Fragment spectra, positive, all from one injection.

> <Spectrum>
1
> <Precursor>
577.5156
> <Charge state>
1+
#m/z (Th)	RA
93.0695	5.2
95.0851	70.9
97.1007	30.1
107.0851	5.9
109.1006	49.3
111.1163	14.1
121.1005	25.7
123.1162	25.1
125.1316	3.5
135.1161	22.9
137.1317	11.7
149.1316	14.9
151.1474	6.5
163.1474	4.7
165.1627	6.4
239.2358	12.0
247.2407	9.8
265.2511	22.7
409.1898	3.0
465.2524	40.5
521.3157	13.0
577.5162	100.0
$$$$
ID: C37H69O4+; most likely C37H70O5 as [M+H-H2O]+. No structure assigned. Class: Glycerolipids. (p = 0.94). Retention time: 1987 s.
Fragment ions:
  577.5162 = C37H69O4+ precursor
  265.2511 = C18H33O+
  247.2407 = C18H31+
  239.2358 = C16H31O+
  165.1627 = C12H21+
  163.1474 = C12H19+
  151.1474 = C11H19+
  149.1316 = C11H17+
  137.1317 = C10H17+
  135.1161 = C10H15+
  125.1316 = C9H17+
  123.1162 = C9H15+
  121.1005 = C9H13+
  111.1163 = C8H15+
  109.1006 = C8H13+
  107.0851 = C8H11+
  97.1007 = C7H13+
  95.0851 = C7H11+
  93.0695 = C7H9+

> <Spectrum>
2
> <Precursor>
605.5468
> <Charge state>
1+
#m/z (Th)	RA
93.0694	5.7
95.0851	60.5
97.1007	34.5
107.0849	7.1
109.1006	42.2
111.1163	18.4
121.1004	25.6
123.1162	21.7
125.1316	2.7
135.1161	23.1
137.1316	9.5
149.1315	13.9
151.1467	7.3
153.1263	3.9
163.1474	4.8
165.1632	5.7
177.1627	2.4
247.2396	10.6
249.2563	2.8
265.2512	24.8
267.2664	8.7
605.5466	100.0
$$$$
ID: C39H73O4+; most likely C39H74O5 as [M+H-H2O]+. No structure assigned. (p = 0.95). Retention time: 1870 s.
Fragment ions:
  605.5466 = C39H73O4+ precursor
  267.2664 = C18H35O+
  265.2512 = C18H33O+
  249.2563 = C18H33+
  165.1632 = C12H21+
  163.1474 = C12H19+
  153.1263 = C10H17O+
  151.1467 = C11H19+
  149.1315 = C11H17+
  137.1316 = C10H17+
  135.1161 = C10H15+
  125.1316 = C9H17+
  123.1162 = C9H15+
  121.1004 = C9H13+
  111.1163 = C8H15+
  109.1006 = C8H13+
  107.0849 = C8H11+
  97.1007 = C7H13+
  95.0851 = C7H11+
  93.0694 = C7H9+

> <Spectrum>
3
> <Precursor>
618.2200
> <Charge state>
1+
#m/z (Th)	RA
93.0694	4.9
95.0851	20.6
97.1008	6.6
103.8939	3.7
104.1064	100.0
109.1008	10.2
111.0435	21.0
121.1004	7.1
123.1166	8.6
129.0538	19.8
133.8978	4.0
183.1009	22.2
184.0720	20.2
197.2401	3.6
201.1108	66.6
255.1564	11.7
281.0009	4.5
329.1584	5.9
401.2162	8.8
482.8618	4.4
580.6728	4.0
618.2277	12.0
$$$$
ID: The ion is best explained as C23H40NO18+. Retention time: 1965 s.
Fragment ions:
  618.2277 = C23H40NO18+ precursor
  401.2162 = C20H33O8+
  329.1584 = C16H25O7+
  201.1108 = C10H17O4+
  184.0720 = C9H12O4+•
  183.1009 = C10H15O3+
  129.0538 = C6H9O3+
  123.1166 = C9H15+
  121.1004 = C9H13+
  111.0435 = C6H7O2+
  109.1008 = C8H13+
  104.1064 = C5H14NO+
  97.1008 = C7H13+
  95.0851 = C7H11+
  93.0694 = C7H9+

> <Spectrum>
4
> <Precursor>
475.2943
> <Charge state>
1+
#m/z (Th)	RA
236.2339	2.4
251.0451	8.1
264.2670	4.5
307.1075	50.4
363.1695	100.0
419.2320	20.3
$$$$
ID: C28H44O4P+; most likely C28H43O4P as [M+H]+. No structure assigned. (p = 0.99). Retention time: 1942 s.
Fragment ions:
  419.2320 = C24H36O4P+ (C4H8 lost)
  363.1695 = C20H28O4P+ (C8H16 lost)
  307.1075 = C16H20O4P+ (C12H24 lost)
  251.0451 = C12H12O4P+
Structure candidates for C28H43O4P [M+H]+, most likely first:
  bis(2,4-ditert-butylphenyl) hydrogen phosphate, CC(C)(C)c1ccc(OP(=O)(O)Oc2ccc(C(C)(C)C)cc2C(C)(C)C)c(C(C)(C)C)c1, p=0.36
  not listed, p=0.64

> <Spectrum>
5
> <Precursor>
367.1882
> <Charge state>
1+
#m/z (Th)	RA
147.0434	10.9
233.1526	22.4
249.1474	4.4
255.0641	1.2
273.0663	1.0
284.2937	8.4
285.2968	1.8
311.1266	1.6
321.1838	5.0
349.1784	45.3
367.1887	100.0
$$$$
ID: Composition C23H27O4+; not identified further. (p = 0.99). Retention time: 1874 s.
Fragment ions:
  367.1887 = C23H27O4+ precursor
  349.1784 = C23H25O3+ (H2O lost)
  321.1838 = C22H25O2+ (CH2O2 lost)
  249.1474 = C15H21O3+ (C8H6O lost)
  233.1526 = C15H21O2+ (C8H6O2 lost)
  147.0434 = C9H7O2+

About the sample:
Organism: Homo sapiens
Mass spectrometer: LTQ Orbitrap Velos
Preparation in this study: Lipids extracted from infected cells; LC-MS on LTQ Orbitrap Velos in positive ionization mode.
Strain: 2B4
Dose: MOI 5
Time: 48 h post-infection
Method: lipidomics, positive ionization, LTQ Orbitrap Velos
Material: cells
Treatment: mock infection
Title: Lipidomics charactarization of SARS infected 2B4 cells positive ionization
